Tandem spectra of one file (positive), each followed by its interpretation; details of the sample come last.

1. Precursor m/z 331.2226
{60.0809, 60}[C3H10N+]  {71.0493, 37}  {85.0285, 152}[C4H5O2+]  {86.0316, 19}  {100.0757, 973}[C5H10NO+]  {101.0598, 85}[C5H9O2+]  {118.0861, 67}[C5H12NO2+]  {123.0805, 24}
{124.0838, 23}  {144.1016, 42}[C7H14NO2+]  {151.0752, 16}  {185.0807, 24}  {188.1281, 39}  {202.1073, 181}[C9H16NO4+]  {226.8424, 48}  {226.8592, 21}
{272.1494, 63}[C13H22NO5+ loss of C3H9N]  {331.2228, 999}[precursor]
What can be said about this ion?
Ion formula C16H31N2O5+; adduct and structure open. Collision energy 30.
Ranked candidates for C16H30N2O5 [M+H]+: CCCC(=O)NCCCCC(=O)OC(CC(=O)[O-])C[N+](C)(C)C (in silico), p=13% | other, p=87%

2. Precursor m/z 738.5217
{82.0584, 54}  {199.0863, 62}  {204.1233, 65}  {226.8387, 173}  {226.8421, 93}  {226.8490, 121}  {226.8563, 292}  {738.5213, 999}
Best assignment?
No confident match or formula. Collision energy 30.

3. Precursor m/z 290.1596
{55.0543, 17}  {57.0335, 12}  {59.0492, 12}  {60.0808, 93}[C3H10N+]  {77.0056, 43}  {81.0699, 13}  {83.0492, 19}  {83.0856, 25}[C6H11+]
{85.0285, 621}[C4H5O2+]  {85.0648, 28}[C5H9O+]  {86.0965, 14}  {87.0441, 84}[C4H7O2+]  {93.0699, 11}  {94.0321, 47}  {95.0856, 11}  {101.0233, 66}[C4H5O3+]
{101.0597, 150}[C5H9O2+]  {103.0390, 32}[C4H7O3+]  {111.0440, 77}[C6H7O2+]  {111.0804, 16}  {129.0546, 193}[C6H9O3+]  {129.0909, 24}  {135.1168, 32}[C10H15+]  {144.1018, 34}[C7H14NO2+]
{145.0494, 20}  {147.0651, 14}  {185.0442, 13}  {213.0756, 85}[C10H13O5+ loss of C3H11NO]  {226.8448, 14}  {226.8498, 20}  {226.8521, 14}  {226.8545, 24}
{226.8569, 13}  {231.0862, 144}[C10H15O6+ loss of C3H9N]  {273.1518, 23}  {290.1598, 999}[precursor]
What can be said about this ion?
Lipid: CAR 6:1;O2 (C13H23NO6, [M+H]+). Collision energy 30.

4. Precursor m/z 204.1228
{60.0808, 114}[C3H10N+]  {85.0285, 999}[C4H5O2+]  {144.1019, 30}  {145.0495, 119}[C6H9O4+ loss of C3H9N]  {160.0758, 10}  {161.0471, 15}  {161.0784, 11}  {161.0840, 16}
{162.0913, 13}  {174.0914, 20}  {175.0947, 82}  {186.0913, 18}  {187.0948, 72}  {189.0783, 30}  {204.1228, 757}[precursor]
Which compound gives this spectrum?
Ion formula C9H18NO4+; adduct and structure open. Collision energy 30.

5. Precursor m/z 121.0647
{61.0397, 15}  {77.0386, 9}[C6H5+ loss of C2H4O]  {89.0184, 7}  {91.0543, 99}[C7H7+ loss of CH2O]  {93.0448, 25}  {93.0699, 171}[C7H9+ loss of CO]  {95.0492, 57}[C6H7O+ loss of C2H2]  {98.0237, 6}
{103.0542, 156}[C8H7+ loss of H2O]  {105.0447, 33}  {111.0440, 10}  {121.0647, 999}[precursor]
What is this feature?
Ion formula C8H9O+; adduct and structure open. May be an in-source fragment. Collision energy 30.

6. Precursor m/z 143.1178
{70.0652, 9}[C4H8N+ loss of C3H7NO]  {74.0601, 9}  {84.0808, 227}[C5H10N+ loss of C2H5NO]  {98.0601, 6}  {114.0913, 22}[C6H12NO+ loss of CH3N]  {126.1151, 8}  {143.1178, 999}[precursor]
What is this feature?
Ion formula C7H15N2O+; adduct and structure open. Collision energy 30.

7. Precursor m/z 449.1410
{85.0285, 72}[C4H5O2+]  {125.0960, 15}  {144.9933, 8}  {199.0211, 29}[C6H8NaO6+]  {204.1051, 12}  {226.8444, 36}  {226.8608, 9}  {227.1276, 26}[C12H19O4+]
{255.2110, 8}  {273.1095, 371}[C14H18NaO4+]  {273.1473, 11}  {273.1676, 12}  {275.0200, 14}  {449.1419, 999}[precursor]
Which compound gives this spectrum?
C20H26NaO10+; most likely C20H26O10 as [M+Na]+. No structure assigned. Collision energy 30.

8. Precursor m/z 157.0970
{70.0652, 224}[C4H8N+ loss of C3H5NO2]  {97.0760, 17}  {98.0601, 31}  {111.0552, 41}[C5H7N2O+ loss of C2H6O]  {111.0917, 25}  {115.0865, 999}[C5H11N2O+ loss of C2H2O]  {133.9774, 13}  {139.0866, 57}[C7H11N2O+ loss of H2O]
{157.0971, 368}[precursor]
Best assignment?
Ion formula C7H13N2O2+; adduct and structure open. May be an in-source fragment. Collision energy 30.

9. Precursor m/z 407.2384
{60.0809, 53}[C3H10N+]  {85.0285, 383}[C4H5O2+]  {144.1019, 30}  {145.0495, 73}[C6H9O4+]  {204.1229, 999}[C9H18NO4+]  {226.8411, 27}  {226.8489, 28}  {226.8529, 23}
{226.8567, 25}  {231.0417, 27}  {231.0990, 21}  {407.2385, 62}[precursor]
What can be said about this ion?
Ion formula C18H35N2O8+; adduct and structure open. Collision energy 30.

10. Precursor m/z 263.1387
{70.0651, 22}  {84.0445, 48}[C4H6NO+]  {85.0285, 192}[C4H5O2+]  {86.0318, 70}  {107.0491, 52}[C7H7O+]  {149.0742, 25}  {149.0963, 24}  {152.0705, 75}[C8H10NO2+]
{159.0917, 24}  {160.0757, 170}[C10H10NO+]  {162.0549, 24}  {162.0913, 39}  {173.0834, 22}  {174.0912, 300}[C11H12NO+ loss of C3H7NO2]  {175.0865, 492}[C10H11N2O+ loss of C4H8O2]  {183.0676, 17}
{185.0833, 55}  {186.0910, 59}[C12H12NO+ loss of C2H7NO2]  {188.1068, 102}[C12H14NO+ loss of C2H5NO2]  {190.0861, 35}  {198.0912, 88}[C13H12NO+ loss of CH7NO2]  {199.0984, 25}  {200.1068, 154}[C13H14NO+ loss of CH5NO2]  {203.0813, 99}[C11H11N2O2+ loss of C3H8O]
{216.1017, 999}[C13H14NO2+ loss of CH5NO]  {217.0967, 62}[C12H13N2O2+ loss of C2H6O]  {226.8430, 22}  {226.8490, 48}  {226.8539, 40}  {226.8568, 29}  {228.1018, 288}[C14H14NO2+ loss of H2O + NH3]  {233.1284, 50}[C13H17N2O2+ loss of CH2O]
{234.1124, 244}[C13H16NO3+ loss of CH3N]  {245.1283, 106}[C14H17N2O2+ loss of H2O]  {246.1124, 50}[C14H16NO3+ loss of NH3]  {263.1391, 692}[precursor]
Annotation?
Tentative composition C14H19N2O3+. Collision energy 30.

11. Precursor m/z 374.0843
{76.0758, 28}  {85.0284, 75}[C4H5O2+]  {86.0964, 65}[C5H12N+]  {93.0699, 14}  {198.0525, 999}[C10H9NNaO2+]  {199.0212, 66}[C6H8NaO6+]  {226.8400, 31}  {226.8493, 69}
{226.8563, 47}  {239.0792, 16}  {356.0737, 14}  {374.0847, 804}[precursor]
Best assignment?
C16H17NNaO8+; most likely C16H17NO8 as [M+Na]+. No structure assigned. Another ion of the same compound would help confirm this. Collision energy 30.

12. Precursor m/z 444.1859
{76.0758, 28}  {81.0699, 26}  {85.0285, 65}[C4H5O2+]  {85.0648, 19}  {86.0965, 41}  {95.0128, 29}  {97.0648, 65}[C6H9O+]  {100.1121, 29}
{109.0647, 31}  {113.0232, 36}  {127.0753, 46}[C7H11O2+]  {131.0339, 24}  {137.0597, 986}[C8H9O2+]  {141.0182, 146}[C6H5O4+]  {159.0288, 26}  {159.1167, 28}
{161.0598, 53}[C10H9O2+]  {177.0909, 27}  {187.1481, 25}  {189.0909, 155}[C12H13O2+]  {191.1067, 42}[C12H15O2+]  {215.1065, 163}[C14H15O2+]  {226.8375, 28}  {226.8401, 45}
{226.8429, 68}  {226.8459, 73}  {226.8489, 92}  {226.8520, 89}  {226.8558, 66}  {226.8592, 44}  {233.1171, 999}[C14H17O3+]  {233.1532, 45}[C15H21O2+]
{251.1277, 910}[C14H19O4+]  {268.1335, 20}  {369.1524, 19}  {444.1865, 500}[precursor]
What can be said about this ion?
C20H30NO10+; most likely C20H26O10 as [M+NH4]+. No structure assigned. Class: Organooxygen compounds. Collision energy 30.
Ranked candidates for C20H26O10 [M+NH4]+: delta-CEHC glucuronide, Cc1cc(OC2OC(C(=O)O)C(O)C(O)C2O)cc2c1OC(C)(CCC(=O)O)CC2, p=13% | other, p=87%

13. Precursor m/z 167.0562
{43.0178, 7}  {67.0542, 6}  {70.0652, 5}  {85.0649, 58}  {93.0699, 7}  {96.0557, 9}[C4H6N3+ loss of C2HNO2]  {107.0605, 8}  {107.0855, 13}
{110.0348, 6}  {119.0604, 6}  {121.0760, 19}  {121.1012, 9}  {124.0505, 228}[C5H6N3O+ loss of HNCO]  {137.0709, 5}  {137.1070, 6}  {139.0867, 7}
{142.0610, 86}  {149.0630, 11}  {149.0709, 29}  {149.0960, 6}  {149.1073, 9}  {150.0297, 31}[C6H4N3O2+ loss of NH3]  {167.0563, 999}[precursor]
Identity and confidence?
C6H7N4O2+; most likely C6H6N4O2 as [M+H]+. No structure assigned. Collision energy 30.

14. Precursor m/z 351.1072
{105.0699, 56}[C8H9+]  {107.0492, 150}[C7H7O+]  {133.0647, 999}[C9H9O+]  {147.0804, 101}[C10H11O+]  {175.0754, 357}[C11H11O2+]  {193.0858, 728}[C11H13O3+]  {226.8533, 169}  {351.1075, 75}[precursor]
What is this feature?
Ion formula C17H19O8+; adduct and structure open. Collision energy 30.

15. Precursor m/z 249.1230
{58.0652, 37}  {86.0601, 112}[C4H8NO+]  {102.0372, 26}  {107.0855, 16}  {118.0320, 33}  {120.0478, 11}  {130.0497, 12}  {144.0478, 43}
{149.0963, 11}  {160.0756, 105}[C10H10NO+ loss of C3H7NO2]  {162.0219, 12}  {162.0549, 111}[C9H8NO2+ loss of C4H9NO]  {176.0705, 16}  {188.0705, 999}[C11H10NO2+ loss of C2H7NO]  {188.1062, 21}  {189.1020, 18}
{190.0861, 87}[C11H12NO2+ loss of C2H5NO]  {207.0799, 17}  {219.1240, 33}  {226.8444, 17}  {226.8489, 19}  {231.1133, 85}[C13H15N2O2+ loss of H2O]  {249.1226, 756}[precursor]
What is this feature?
C13H17N2O3+; most likely C13H16N2O3 as [M+H]+. No structure assigned. Collision energy 30.

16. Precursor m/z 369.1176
{105.0698, 61}[C8H9+]  {107.0492, 154}[C7H7O+]  {130.0652, 86}  {133.0646, 872}[C9H9O+]  {147.0802, 140}[C10H11O+]  {175.0752, 394}[C11H11O2+]  {192.0739, 62}  {193.0857, 999}[C11H13O3+]
{193.1198, 504}  {199.0211, 160}  {217.0316, 143}  {226.8490, 292}  {226.8531, 90}  {324.3258, 191}
Best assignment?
Ion formula C17H21O9+; adduct and structure open. Collision energy 30.
Ranked candidates: 5-(3'-hydroxyphenyl)-gamma-valerolactone-3'-O-glucuronide, O=C1CCC(Cc2cccc(OC3OC(C(=O)O)C(O)C(O)C3O)c2)O1 as [M+H]+, p=18% | 5-(4'-hydroxyphenyl)-gamma-valerolactone 4'-glucuronide, O=C1CCC(Cc2ccc(OC3OC(C(=O)O)C(O)C(O)C3O)cc2)O1 as [M+H]+, p=8% | O=C(CCC(O)Cc1cccc(O)c1)OC1OC(C(=O)O)C(O)C(O)C1O as [M+H-H2O]+, p=4% | other, p=70%

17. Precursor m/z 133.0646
{72.0809, 24}  {79.0543, 16}[C6H7+ loss of C3H2O]  {91.0543, 7}  {103.0542, 12}[C8H7+ loss of CH2O]  {105.0699, 246}[C8H9+ loss of CO]  {115.0544, 10}[C9H7+ loss of H2O]  {133.0648, 999}[precursor]
Which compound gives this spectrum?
Ion formula C9H9O+; adduct and structure open. May be an in-source fragment. Collision energy 30.

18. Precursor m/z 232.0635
{85.0285, 111}[C4H5O2+]  {91.0542, 14}  {93.0699, 29}  {103.0542, 17}  {120.0569, 18}  {121.0647, 999}[C8H9O+]  {152.1069, 307}[C9H14NO+ (piece *Oc1ccc(CCNC)cc1)]  {173.0807, 16}
{186.0912, 102}  {201.0215, 104}[C8H9O4S+ loss of CH5N]  {214.0860, 102}  {226.8429, 23}  {226.8592, 11}  {232.0638, 461}[precursor]
Annotation?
C9H13NO4S, seen as [M+H]+; assigned to N-Methyltyramine sulfate, CNCCc1ccc(OS(=O)(=O)O)cc1. Collision energy 30.
Ranked candidates for C9H13NO4S [M+H]+: N-Methyltyramine sulfate, CNCCc1ccc(OS(=O)(=O)O)cc1, p=91% | other, p=9%
